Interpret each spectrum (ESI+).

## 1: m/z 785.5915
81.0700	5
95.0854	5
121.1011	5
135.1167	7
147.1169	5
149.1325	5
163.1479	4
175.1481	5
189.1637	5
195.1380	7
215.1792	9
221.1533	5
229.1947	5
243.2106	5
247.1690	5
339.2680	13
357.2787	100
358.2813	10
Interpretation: Composition C48H81O8+; not identified further. Class: Steroids and steroid derivatives. Eluted at 5.8 min.
Possible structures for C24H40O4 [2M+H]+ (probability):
Deoxycholic acid, CC(CCC(=O)O)C1CCC2C3CCC4CC(O)CCC4(C)C3CC(O)C12C: 0.30
ChenoDeoxyCholic acid, CC(CCC(=O)O)C1CCC2C3C(O)CC4CC(O)CCC4(C)C3CCC12C: 0.13
Hyodeoxycholic acid, CC(CCC(=O)O)C1CCC2C3CC(O)C4CC(O)CCC4(C)C3CCC12C: 0.05
CC(CCC(=O)O)C1CCC2C3CCC4CC(O)CCC4(C)C3C(O)CC12C: 0.04
1beta,3alpha-Dihydroxy-5beta-cholan-24-oic Acid, CC(CCC(=O)O)C1CCC2C3CCC4CC(O)CC(O)C4(C)C3CCC12C: 0.03
none of these: 0.45
Fragment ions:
81.0700 C6H9+
95.0854 C7H11+
121.1011 C9H13+
135.1167 C10H15+
147.1169 C11H15+
149.1325 C11H17+
163.1479 C12H19+
175.1481 C13H19+
189.1637 C14H21+
195.1380 C12H19O2+
215.1792 C16H23+
221.1533 C14H21O2+
229.1947 C17H25+
243.2106 C18H27+
247.1690 C16H23O2+
339.2680 C24H35O+
357.2787 C24H37O2+

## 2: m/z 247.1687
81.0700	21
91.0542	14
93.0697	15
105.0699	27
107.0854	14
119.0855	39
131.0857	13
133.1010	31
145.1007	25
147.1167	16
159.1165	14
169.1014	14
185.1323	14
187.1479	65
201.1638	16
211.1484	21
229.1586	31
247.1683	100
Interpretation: Composition C16H23O2+; not identified further. Eluted at 5.7 min.
Fragment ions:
81.0700 C6H9+ loss of C10H14O2
91.0542 C7H7+ loss of C9H16O2
93.0697 C7H9+ loss of C9H14O2
105.0699 C8H9+ loss of C8H14O2
107.0854 C8H11+ loss of C8H12O2
119.0855 C9H11+ loss of C7H12O2
131.0857 C10H11+ loss of C6H12O2
133.1010 C10H13+ loss of C6H10O2
145.1007 C11H13+ loss of C5H10O2
147.1167 C11H15+ loss of C5H8O2
159.1165 C12H15+ loss of C4H8O2
169.1014 C13H13+ loss of C3H10O2
185.1323 C14H17+ loss of C2H6O2
187.1479 C14H19+ loss of C2H4O2
201.1638 C15H21+ loss of CH2O2
211.1484 C16H19+ loss of 2 H2O
229.1586 C16H21O+ loss of H2O
247.1683 precursor

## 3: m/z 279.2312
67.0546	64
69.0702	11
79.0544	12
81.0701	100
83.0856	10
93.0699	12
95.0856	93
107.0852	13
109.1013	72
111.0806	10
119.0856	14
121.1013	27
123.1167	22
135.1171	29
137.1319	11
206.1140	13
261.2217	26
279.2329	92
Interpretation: Composition C18H31O2+; not identified further. Eluted at 5.3 min.
Fragment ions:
67.0546 C5H7+
69.0702 C5H9+
79.0544 C6H7+
81.0701 C6H9+ loss of C12H22O2
83.0856 C6H11+ loss of C12H20O2
93.0699 C7H9+ loss of C11H22O2
95.0856 C7H11+ loss of C11H20O2
107.0852 C8H11+ loss of C10H20O2
109.1013 C8H13+ loss of C10H18O2
111.0806 C7H11O+ loss of C11H20O
119.0856 C9H11+ loss of C9H20O2
121.1013 C9H13+ loss of C9H18O2
123.1167 C9H15+ loss of C9H16O2
135.1171 C10H15+ loss of C8H16O2
137.1319 C10H17+ loss of C8H14O2
261.2217 C18H29O+ loss of H2O
279.2329 precursor

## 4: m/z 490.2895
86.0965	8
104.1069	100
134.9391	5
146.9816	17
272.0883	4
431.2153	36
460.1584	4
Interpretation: Lipid LPC 14:0 (C22H46NO7P, [M+Na]+); chains and positions are not fixed. Eluted at 5.6 min.
Fragment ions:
86.0965 C5H12N+
104.1069 C5H14NO+
146.9816 C2H5NaO4P+
431.2153 C19H37NaO7P+ loss of C3H9N

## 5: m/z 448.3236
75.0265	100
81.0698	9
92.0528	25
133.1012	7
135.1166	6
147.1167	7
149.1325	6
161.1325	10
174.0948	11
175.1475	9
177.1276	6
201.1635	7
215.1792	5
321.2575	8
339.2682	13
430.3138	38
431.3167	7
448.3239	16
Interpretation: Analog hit: Met-CDCA | CSCCC(NC(=O)CCC(C)C1CCC2C3C(O)CC4CC(O)CCC4(C)C3CCC12C)C(=O)O | [M+H-H2O]+ | delta -58.0055 | -C2H2O2. 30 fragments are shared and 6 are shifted. That gives C27H46NO2S+. The scaffold is a hypothesis. Eluted at 5.3 min.
Fragment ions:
75.0265 C3H7S+
81.0698 C6H9+
92.0528 C3H10NS+
133.1012 C10H13+
135.1166 C10H15+
147.1167 C11H15+
149.1325 C11H17+
161.1325 C12H17+
174.0948 C8H16NOS+
175.1475 C13H19+
177.1276 C12H17O+
201.1635 C15H21+
215.1792 C16H23+
321.2575 C24H33+ loss of C3H13NO2S
339.2682 C24H35O+ loss of C3H11NOS
430.3138 C27H44NOS+ loss of H2O
448.3239 precursor

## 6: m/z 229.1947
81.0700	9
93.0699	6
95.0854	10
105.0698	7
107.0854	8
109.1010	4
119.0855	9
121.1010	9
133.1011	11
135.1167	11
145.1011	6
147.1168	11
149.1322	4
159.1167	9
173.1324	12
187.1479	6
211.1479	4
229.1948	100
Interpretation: Composition C17H25+; not identified further. Eluted at 5.7 min.
Fragment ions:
81.0700 C6H9+ loss of C11H16
93.0699 C7H9+ loss of C10H16
95.0854 C7H11+ loss of C10H14
105.0698 C8H9+ loss of C9H16
107.0854 C8H11+ loss of C9H14
109.1010 C8H13+ loss of C9H12
119.0855 C9H11+ loss of C8H14
121.1010 C9H13+ loss of C8H12
133.1011 C10H13+ loss of C7H12
135.1167 C10H15+ loss of C7H10
145.1011 C11H13+ loss of C6H12
147.1168 C11H15+ loss of C6H10
149.1322 C11H17+ loss of C6H8
159.1167 C12H15+ loss of C5H10
173.1324 C13H17+ loss of C4H8
187.1479 C14H19+ loss of C3H6
229.1948 precursor

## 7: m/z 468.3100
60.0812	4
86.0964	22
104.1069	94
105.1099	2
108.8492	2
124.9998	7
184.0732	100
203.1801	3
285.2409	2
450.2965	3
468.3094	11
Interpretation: Lipid: LPC 14:0 (C22H46NO7P, [M+H]+). Branching and the place of the chain on the backbone are not determined. Eluted at 5.6 min.
Fragment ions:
86.0964 C5H12N+
104.1069 C5H14NO+
124.9998 C2H6O4P+
184.0732 C5H15NO4P+
468.3094 precursor

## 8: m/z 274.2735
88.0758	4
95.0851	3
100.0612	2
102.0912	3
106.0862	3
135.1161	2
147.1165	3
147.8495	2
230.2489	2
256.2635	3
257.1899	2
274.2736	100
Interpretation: Composition C16H36NO2+; not identified further. Eluted at 5.2 min.
Fragment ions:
95.0851 C7H11+ loss of C9H25NO2
135.1161 C10H15+ loss of C6H21NO2
256.2635 C16H34NO+ loss of H2O
274.2736 precursor

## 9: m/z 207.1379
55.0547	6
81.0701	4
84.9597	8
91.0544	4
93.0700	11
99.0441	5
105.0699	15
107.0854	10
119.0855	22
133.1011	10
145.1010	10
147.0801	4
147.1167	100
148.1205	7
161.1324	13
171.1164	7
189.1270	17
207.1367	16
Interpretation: Composition C13H19O2+; not identified further. Eluted at 5.1 min.
Fragment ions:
55.0547 C4H7+ loss of C9H12O2
93.0700 C7H9+ loss of C6H10O2
99.0441 C5H7O2+ loss of C8H12
105.0699 C8H9+ loss of C5H10O2
107.0854 C8H11+ loss of C5H8O2
119.0855 C9H11+ loss of C4H8O2
133.1011 C10H13+ loss of C3H6O2
145.1010 C11H13+ loss of C2H6O2
147.0801 C10H11O+ loss of C3H8O
147.1167 C11H15+ loss of C2H4O2
161.1324 C12H17+ loss of CH2O2
171.1164 C13H15+ loss of 2 H2O
189.1270 C13H17O+ loss of H2O
207.1367 precursor

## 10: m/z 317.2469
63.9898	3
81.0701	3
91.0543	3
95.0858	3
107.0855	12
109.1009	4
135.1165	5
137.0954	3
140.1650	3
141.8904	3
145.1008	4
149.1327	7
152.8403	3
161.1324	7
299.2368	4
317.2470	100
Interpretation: Ion C21H33O2+, likely [M+H]+ of C21H32O2; structure open. Eluted at 5.1 min.
Possible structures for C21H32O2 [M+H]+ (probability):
5beta-pregnan-3,20-dione, CC(=O)C1CCC2C3CCC4CC(=O)CCC4(C)C3CCC12C: 0.30
pregn-20-yne-3,17-diol, (3alpha,5beta,17alpha)-, C#CC1(O)CCC2C3CCC4CC(O)CCC4(C)C3CCC21C: 0.08
CC=C1CCC2C3CCC4CC(O)CCC4(C)C3C(=O)CC12C: 0.07
Aglawone, CC=C1C(=O)CC2C3CCC4CC(O)CCC4(C)C3CCC12C: 0.06
CC1=C(C=O)CC2C3CCC4CC(O)CCC4(C)C3CCC12C: 0.05
none of these: 0.44
Fragment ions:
81.0701 C6H9+
91.0543 C7H7+
95.0858 C7H11+
107.0855 C8H11+
109.1009 C8H13+
135.1165 C10H15+ loss of C11H18O2
137.0954 C9H13O+ loss of C12H20O
145.1008 C11H13+ loss of C10H20O2
149.1327 C11H17+ loss of C10H16O2
161.1324 C12H17+ loss of C9H16O2
299.2368 C21H31O+ loss of H2O
317.2470 precursor

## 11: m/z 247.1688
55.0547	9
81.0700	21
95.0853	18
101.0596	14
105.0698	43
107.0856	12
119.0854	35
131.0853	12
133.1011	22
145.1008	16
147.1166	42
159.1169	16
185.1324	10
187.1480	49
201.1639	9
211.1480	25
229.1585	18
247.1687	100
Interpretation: Composition C16H23O2+; not identified further. Eluted at 5.1 min.
Fragment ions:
55.0547 C4H7+ loss of C12H16O2
81.0700 C6H9+ loss of C10H14O2
95.0853 C7H11+ loss of C9H12O2
101.0596 C5H9O2+ loss of C11H14
105.0698 C8H9+ loss of C8H14O2
107.0856 C8H11+ loss of C8H12O2
119.0854 C9H11+ loss of C7H12O2
131.0853 C10H11+ loss of C6H12O2
133.1011 C10H13+ loss of C6H10O2
145.1008 C11H13+ loss of C5H10O2
147.1166 C11H15+ loss of C5H8O2
159.1169 C12H15+ loss of C4H8O2
185.1324 C14H17+ loss of C2H6O2
187.1480 C14H19+ loss of C2H4O2
201.1639 C15H21+ loss of CH2O2
211.1480 C16H19+ loss of 2 H2O
229.1585 C16H21O+ loss of H2O
247.1687 precursor

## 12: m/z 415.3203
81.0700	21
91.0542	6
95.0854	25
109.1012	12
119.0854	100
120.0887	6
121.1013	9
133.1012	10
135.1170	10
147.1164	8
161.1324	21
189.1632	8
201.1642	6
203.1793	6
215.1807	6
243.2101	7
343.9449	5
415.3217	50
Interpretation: Composition C27H43O3+; not identified further. Class: Steroids and steroid derivatives. Eluted at 5.7 min.
Fragment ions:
81.0700 C6H9+
91.0542 C7H7+
95.0854 C7H11+
109.1012 C8H13+
119.0854 C9H11+
121.1013 C9H13+
133.1012 C10H13+
135.1170 C10H15+
147.1164 C11H15+
161.1324 C12H17+
189.1632 C14H21+
201.1642 C15H21+
203.1793 C15H23+
243.2101 C18H27+ loss of C9H16O3
415.3217 precursor

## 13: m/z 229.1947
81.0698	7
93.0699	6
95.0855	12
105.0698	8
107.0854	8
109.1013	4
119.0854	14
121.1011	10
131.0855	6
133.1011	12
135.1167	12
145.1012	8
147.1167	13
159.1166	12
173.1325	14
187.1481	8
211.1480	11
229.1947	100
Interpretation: Composition C17H25+; not identified further. Eluted at 5.1 min.
Fragment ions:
81.0698 C6H9+ loss of C11H16
93.0699 C7H9+ loss of C10H16
95.0855 C7H11+ loss of C10H14
105.0698 C8H9+ loss of C9H16
107.0854 C8H11+ loss of C9H14
109.1013 C8H13+ loss of C9H12
119.0854 C9H11+ loss of C8H14
121.1011 C9H13+ loss of C8H12
131.0855 C10H11+ loss of C7H14
133.1011 C10H13+ loss of C7H12
135.1167 C10H15+ loss of C7H10
145.1012 C11H13+ loss of C6H12
147.1167 C11H15+ loss of C6H10
159.1166 C12H15+ loss of C5H10
173.1325 C13H17+ loss of C4H8
187.1481 C14H19+ loss of C3H6
229.1947 precursor

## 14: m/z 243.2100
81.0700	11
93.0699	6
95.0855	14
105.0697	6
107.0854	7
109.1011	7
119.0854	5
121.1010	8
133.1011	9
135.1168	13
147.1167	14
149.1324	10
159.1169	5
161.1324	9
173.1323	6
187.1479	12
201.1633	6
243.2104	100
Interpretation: Composition C18H27+; not identified further. Eluted at 5.8 min.
Fragment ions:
81.0700 C6H9+ loss of C12H18
93.0699 C7H9+ loss of C11H18
95.0855 C7H11+ loss of C11H16
105.0697 C8H9+ loss of C10H18
107.0854 C8H11+ loss of C10H16
109.1011 C8H13+ loss of C10H14
119.0854 C9H11+ loss of C9H16
121.1010 C9H13+ loss of C9H14
133.1011 C10H13+ loss of C8H14
135.1168 C10H15+ loss of C8H12
147.1167 C11H15+ loss of C7H12
149.1324 C11H17+ loss of C7H10
159.1169 C12H15+ loss of C6H12
161.1324 C12H17+ loss of C6H10
173.1323 C13H17+ loss of C5H10
187.1479 C14H19+ loss of C4H8
201.1633 C15H21+ loss of C3H6
243.2104 precursor

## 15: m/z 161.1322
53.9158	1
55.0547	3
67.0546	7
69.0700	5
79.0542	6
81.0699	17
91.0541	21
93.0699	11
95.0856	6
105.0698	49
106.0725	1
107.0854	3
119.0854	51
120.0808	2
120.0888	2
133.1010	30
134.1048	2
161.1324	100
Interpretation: Composition C12H17+; not identified further. Eluted at 5.2 min.
Fragment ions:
55.0547 C4H7+ loss of C8H10
67.0546 C5H7+ loss of C7H10
69.0700 C5H9+ loss of C7H8
79.0542 C6H7+ loss of C6H10
81.0699 C6H9+ loss of C6H8
91.0541 C7H7+ loss of C5H10
93.0699 C7H9+ loss of C5H8
95.0856 C7H11+ loss of C5H6
105.0698 C8H9+ loss of C4H8
107.0854 C8H11+ loss of C4H6
119.0854 C9H11+ loss of C3H6
133.1010 C10H13+ loss of C2H4
161.1324 precursor

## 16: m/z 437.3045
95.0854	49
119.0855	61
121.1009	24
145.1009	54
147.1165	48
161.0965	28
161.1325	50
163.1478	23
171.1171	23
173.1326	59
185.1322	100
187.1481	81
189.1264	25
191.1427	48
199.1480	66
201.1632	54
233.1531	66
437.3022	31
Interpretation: Composition C29H41O3+; not identified further. Eluted at 5.2 min.
Fragment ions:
95.0854 C7H11+
119.0855 C9H11+
121.1009 C9H13+
145.1009 C11H13+
147.1165 C11H15+
161.0965 C11H13O+
161.1325 C12H17+
163.1478 C12H19+
171.1171 C13H15+
173.1326 C13H17+
185.1322 C14H17+
187.1481 C14H19+
189.1264 C13H17O+
191.1427 C13H19O+
199.1480 C15H19+
201.1632 C15H21+
233.1531 C15H21O2+
437.3022 precursor

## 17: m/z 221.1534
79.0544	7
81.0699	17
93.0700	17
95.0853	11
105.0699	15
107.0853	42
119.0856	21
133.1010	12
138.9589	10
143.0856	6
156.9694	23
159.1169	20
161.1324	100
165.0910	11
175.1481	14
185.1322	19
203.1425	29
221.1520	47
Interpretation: Composition C14H21O2+; not identified further. Eluted at 5.2 min.
Fragment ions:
79.0544 C6H7+ loss of C8H14O2
81.0699 C6H9+ loss of C8H12O2
93.0700 C7H9+ loss of C7H12O2
95.0853 C7H11+ loss of C7H10O2
105.0699 C8H9+ loss of C6H12O2
107.0853 C8H11+ loss of C6H10O2
119.0856 C9H11+ loss of C5H10O2
133.1010 C10H13+ loss of C4H8O2
143.0856 C11H11+ loss of C3H10O2
159.1169 C12H15+ loss of C2H6O2
161.1324 C12H17+ loss of C2H4O2
165.0910 C10H13O2+ loss of C4H8
175.1481 C13H19+ loss of CH2O2
185.1322 C14H17+ loss of 2 H2O
203.1425 C14H19O+ loss of H2O
221.1520 precursor

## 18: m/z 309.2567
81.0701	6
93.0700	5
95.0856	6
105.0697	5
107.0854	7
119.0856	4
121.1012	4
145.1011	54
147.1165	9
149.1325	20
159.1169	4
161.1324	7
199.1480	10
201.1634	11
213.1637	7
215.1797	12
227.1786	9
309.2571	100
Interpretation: Composition C23H33+; not identified further. May be an in-source fragment. Eluted at 5.4 min.
Fragment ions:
81.0701 C6H9+
93.0700 C7H9+
95.0856 C7H11+
105.0697 C8H9+
107.0854 C8H11+
119.0856 C9H11+ loss of C14H22
121.1012 C9H13+ loss of C14H20
145.1011 C11H13+ loss of C12H20
147.1165 C11H15+ loss of C12H18
149.1325 C11H17+ loss of C12H16
159.1169 C12H15+ loss of C11H18
161.1324 C12H17+ loss of C11H16
199.1480 C15H19+ loss of C8H14
201.1634 C15H21+ loss of C8H12
213.1637 C16H21+ loss of C7H12
215.1797 C16H23+ loss of C7H10
227.1786 C17H23+ loss of C6H10
309.2571 precursor

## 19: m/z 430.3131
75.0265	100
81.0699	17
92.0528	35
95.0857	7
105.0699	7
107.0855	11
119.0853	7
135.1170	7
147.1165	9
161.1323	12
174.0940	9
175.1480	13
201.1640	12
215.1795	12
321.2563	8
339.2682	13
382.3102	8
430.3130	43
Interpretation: Ion formula probably C27H44NOS+. Eluted at 5.3 min.
Fragment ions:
75.0265 C3H7S+
81.0699 C6H9+
92.0528 C3H10NS+
95.0857 C7H11+
105.0699 C8H9+
107.0855 C8H11+
119.0853 C9H11+
135.1170 C10H15+
147.1165 C11H15+
161.1323 C12H17+
174.0940 C8H16NOS+
175.1480 C13H19+
201.1640 C15H21+
215.1795 C16H23+
321.2563 C24H33+ loss of C3H11NOS
339.2682 C24H35O+ loss of C3H9NS
382.3102 C26H40NO+ loss of CH4S
430.3130 precursor

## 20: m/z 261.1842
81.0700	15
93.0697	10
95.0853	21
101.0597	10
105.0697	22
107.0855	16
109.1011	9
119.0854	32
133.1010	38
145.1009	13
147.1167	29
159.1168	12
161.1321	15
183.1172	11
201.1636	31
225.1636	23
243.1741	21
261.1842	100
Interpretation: Level 3: related to the [M+H-H2O]+ ion of Walleminone, C=C1CC(O)C(O)C(C)C(=O)CC2C1CC2(C)C, with +C2H2 (+26.0157 Da). 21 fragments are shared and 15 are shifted. Ion formula C17H25O2+. Reads as C2H2 more (two carbons and a double bond). The formula is firmer than the structure. Eluted at 5.7 min.
Fragment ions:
81.0700 C6H9+ loss of C11H16O2
93.0697 C7H9+ loss of C10H16O2
95.0853 C7H11+ loss of C10H14O2
105.0697 C8H9+ loss of C9H16O2
107.0855 C8H11+ loss of C9H14O2
109.1011 C8H13+ loss of C9H12O2
119.0854 C9H11+ loss of C8H14O2
133.1010 C10H13+ loss of C7H12O2
145.1009 C11H13+ loss of C6H12O2
147.1167 C11H15+ loss of C6H10O2
159.1168 C12H15+ loss of C5H10O2
161.1321 C12H17+ loss of C5H8O2
183.1172 C14H15+ loss of C3H10O2
201.1636 C15H21+ loss of C2H4O2
225.1636 C17H21+ loss of 2 H2O
243.1741 C17H23O+ loss of H2O
261.1842 precursor

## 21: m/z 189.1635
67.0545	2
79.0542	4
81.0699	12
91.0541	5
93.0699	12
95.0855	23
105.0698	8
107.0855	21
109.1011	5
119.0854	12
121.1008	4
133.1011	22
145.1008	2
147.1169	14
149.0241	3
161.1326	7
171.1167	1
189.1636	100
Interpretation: Composition C14H21+; not identified further. Eluted at 5.1 min.
Fragment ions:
67.0545 C5H7+ loss of C9H14
79.0542 C6H7+ loss of C8H14
81.0699 C6H9+ loss of C8H12
91.0541 C7H7+ loss of C7H14
93.0699 C7H9+ loss of C7H12
95.0855 C7H11+ loss of C7H10
105.0698 C8H9+ loss of C6H12
107.0855 C8H11+ loss of C6H10
109.1011 C8H13+ loss of C6H8
119.0854 C9H11+ loss of C5H10
121.1008 C9H13+ loss of C5H8
133.1011 C10H13+ loss of C4H8
145.1008 C11H13+ loss of C3H8
147.1169 C11H15+ loss of C3H6
161.1326 C12H17+ loss of C2H4
189.1636 precursor

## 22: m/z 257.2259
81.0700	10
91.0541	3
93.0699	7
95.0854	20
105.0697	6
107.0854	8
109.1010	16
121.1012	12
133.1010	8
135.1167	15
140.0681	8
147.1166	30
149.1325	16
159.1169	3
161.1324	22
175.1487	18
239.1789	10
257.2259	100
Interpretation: Composition C19H29+; not identified further. Eluted at 5.1 min.
Possible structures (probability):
Androstane-3,17-diol, CC12CCC3C(CCC4CC(O)CCC43C)C1CCC2O as [M+H-2H2O]+: 0.14
CC12CCCC1C1CC=C3CC(O)CCC3(C)C1CC2 as [M+H-H2O]+: 0.09
CC12CCCC=C1CCC1C2CCC2(C)C(O)CCC12 as [M+H-H2O]+: 0.09
none of these: 0.68
Fragment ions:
81.0700 C6H9+ loss of C13H20
91.0541 C7H7+ loss of C12H22
93.0699 C7H9+ loss of C12H20
95.0854 C7H11+ loss of C12H18
105.0697 C8H9+ loss of C11H20
107.0854 C8H11+ loss of C11H18
109.1010 C8H13+ loss of C11H16
121.1012 C9H13+ loss of C10H16
133.1010 C10H13+ loss of C9H16
135.1167 C10H15+ loss of C9H14
147.1166 C11H15+ loss of C8H14
149.1325 C11H17+ loss of C8H12
159.1169 C12H15+ loss of C7H14
161.1324 C12H17+ loss of C7H12
175.1487 C13H19+ loss of C6H10
257.2259 precursor

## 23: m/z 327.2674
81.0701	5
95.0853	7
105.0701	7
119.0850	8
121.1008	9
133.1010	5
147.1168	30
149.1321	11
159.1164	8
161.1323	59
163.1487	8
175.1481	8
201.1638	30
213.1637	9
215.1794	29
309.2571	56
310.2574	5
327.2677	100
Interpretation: Composition C23H35O+; not identified further. Eluted at 5.2 min.
Possible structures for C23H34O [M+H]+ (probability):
C=C1C=CCC23CCC4C(CCC5CC(O)CCC54C)C2CCC13: 0.07
C#CC(C)C1CCC2C3CC=C4CC(O)CCC4(C)C3CCC12C: 0.06
CC1CC(O)CC2CCC3=C4CCC5CCCCC5C4=CCC3C12: 0.03
none of these: 0.84
Fragment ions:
81.0701 C6H9+
95.0853 C7H11+
105.0701 C8H9+
119.0850 C9H11+
121.1008 C9H13+
133.1010 C10H13+ loss of C13H22O
147.1168 C11H15+ loss of C12H20O
149.1321 C11H17+ loss of C12H18O
159.1164 C12H15+ loss of C11H20O
161.1323 C12H17+ loss of C11H18O
163.1487 C12H19+ loss of C11H16O
175.1481 C13H19+ loss of C10H16O
201.1638 C15H21+ loss of C8H14O
213.1637 C16H21+ loss of C7H14O
215.1794 C16H23+ loss of C7H12O
309.2571 C23H33+ loss of H2O
327.2677 precursor

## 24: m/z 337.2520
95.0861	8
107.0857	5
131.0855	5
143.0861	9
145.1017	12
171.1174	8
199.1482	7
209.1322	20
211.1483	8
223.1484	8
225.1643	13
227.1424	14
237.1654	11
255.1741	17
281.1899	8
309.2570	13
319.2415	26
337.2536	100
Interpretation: Composition C24H33O+; not identified further. Eluted at 5.4 min.
Fragment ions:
95.0861 C7H11+
107.0857 C8H11+
131.0855 C10H11+
143.0861 C11H11+ loss of C13H22O
145.1017 C11H13+ loss of C13H20O
171.1174 C13H15+ loss of C11H18O
199.1482 C15H19+ loss of C9H14O
209.1322 C16H17+ loss of C8H16O
211.1483 C16H19+ loss of C8H14O
223.1484 C17H19+ loss of C7H14O
225.1643 C17H21+ loss of C7H12O
227.1424 C16H19O+ loss of C8H14
255.1741 C18H23O+ loss of C6H10
281.1899 C20H25O+ loss of C4H8
309.2570 C23H33+ loss of CO
319.2415 C24H31+ loss of H2O
337.2536 precursor

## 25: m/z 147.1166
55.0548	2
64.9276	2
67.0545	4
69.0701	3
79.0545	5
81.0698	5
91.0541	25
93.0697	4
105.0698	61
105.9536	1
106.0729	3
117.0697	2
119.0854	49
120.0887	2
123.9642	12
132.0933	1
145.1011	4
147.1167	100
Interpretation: Composition C11H15+; not identified further. Eluted at 5.1 min.
Fragment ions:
55.0548 C4H7+ loss of C7H8
67.0545 C5H7+ loss of C6H8
69.0701 C5H9+ loss of C6H6
79.0545 C6H7+ loss of C5H8
81.0698 C6H9+ loss of C5H6
91.0541 C7H7+ loss of C4H8
93.0697 C7H9+ loss of C4H6
105.0698 C8H9+ loss of C3H6
119.0854 C9H11+ loss of C2H4
147.1167 precursor

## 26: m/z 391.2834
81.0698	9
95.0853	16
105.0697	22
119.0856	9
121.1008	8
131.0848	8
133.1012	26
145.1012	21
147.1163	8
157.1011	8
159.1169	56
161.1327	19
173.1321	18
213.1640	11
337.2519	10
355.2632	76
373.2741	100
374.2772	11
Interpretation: Composition C24H39O4+; not identified further. Eluted at 5.2 min.
Fragment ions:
81.0698 C6H9+
95.0853 C7H11+
105.0697 C8H9+
119.0856 C9H11+
121.1008 C9H13+
131.0848 C10H11+
133.1012 C10H13+
145.1012 C11H13+
147.1163 C11H15+
157.1011 C12H13+
159.1169 C12H15+
161.1327 C12H17+
173.1321 C13H17+
213.1640 C16H21+ loss of C8H18O4
337.2519 C24H33O+ loss of 3 H2O
355.2632 C24H35O2+ loss of 2 H2O
373.2741 C24H37O3+ loss of H2O

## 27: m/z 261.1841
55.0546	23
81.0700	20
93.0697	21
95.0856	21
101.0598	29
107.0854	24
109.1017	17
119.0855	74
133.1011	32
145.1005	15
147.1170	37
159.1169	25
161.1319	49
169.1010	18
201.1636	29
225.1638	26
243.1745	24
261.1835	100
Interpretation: Composition C17H25O2+; not identified further. Eluted at 5.1 min.
Fragment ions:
55.0546 C4H7+
81.0700 C6H9+ loss of C11H16O2
93.0697 C7H9+ loss of C10H16O2
95.0856 C7H11+ loss of C10H14O2
101.0598 C5H9O2+ loss of C12H16
107.0854 C8H11+ loss of C9H14O2
109.1017 C8H13+ loss of C9H12O2
119.0855 C9H11+ loss of C8H14O2
133.1011 C10H13+ loss of C7H12O2
145.1005 C11H13+ loss of C6H12O2
147.1170 C11H15+ loss of C6H10O2
159.1169 C12H15+ loss of C5H10O2
161.1319 C12H17+ loss of C5H8O2
201.1636 C15H21+ loss of C2H4O2
225.1638 C17H21+ loss of 2 H2O
243.1745 C17H23O+ loss of H2O
261.1835 precursor

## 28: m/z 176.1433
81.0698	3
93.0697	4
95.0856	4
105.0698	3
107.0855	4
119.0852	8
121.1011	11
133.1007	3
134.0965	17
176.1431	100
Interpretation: Composition C12H18N+; not identified further. Eluted at 5.7 min.
Fragment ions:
81.0698 C6H9+ loss of C6H9N
93.0697 C7H9+ loss of C5H9N
95.0856 C7H11+ loss of C5H7N
105.0698 C8H9+ loss of C4H9N
107.0855 C8H11+ loss of C4H7N
119.0852 C9H11+ loss of C3H7N
121.1011 C9H13+ loss of C3H5N
133.1007 C10H13+ loss of C2H5N
134.0965 C9H12N+ loss of C3H6
176.1431 precursor

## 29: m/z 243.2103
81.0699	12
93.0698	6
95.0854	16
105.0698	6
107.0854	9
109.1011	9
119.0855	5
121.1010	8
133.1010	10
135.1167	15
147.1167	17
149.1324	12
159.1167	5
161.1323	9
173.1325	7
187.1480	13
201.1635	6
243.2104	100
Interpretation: Composition C18H27+; not identified further. Eluted at 5.1 min.
Fragment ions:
81.0699 C6H9+ loss of C12H18
93.0698 C7H9+ loss of C11H18
95.0854 C7H11+ loss of C11H16
105.0698 C8H9+ loss of C10H18
107.0854 C8H11+ loss of C10H16
109.1011 C8H13+ loss of C10H14
119.0855 C9H11+ loss of C9H16
121.1010 C9H13+ loss of C9H14
133.1010 C10H13+ loss of C8H14
135.1167 C10H15+ loss of C8H12
147.1167 C11H15+ loss of C7H12
149.1324 C11H17+ loss of C7H10
159.1167 C12H15+ loss of C6H12
161.1323 C12H17+ loss of C6H10
173.1325 C13H17+ loss of C5H10
187.1480 C14H19+ loss of C4H8
201.1635 C15H21+ loss of C3H6
243.2104 precursor

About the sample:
Sample origin: Rattus
Acquired on: Q Exactive
Preparation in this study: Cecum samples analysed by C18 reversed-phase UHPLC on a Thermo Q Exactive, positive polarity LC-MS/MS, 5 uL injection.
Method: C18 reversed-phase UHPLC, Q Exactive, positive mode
Material: cecum
Dataset: SEED - Rat Cecum
Tags: SEED, CMI, rat, cecum
Accession: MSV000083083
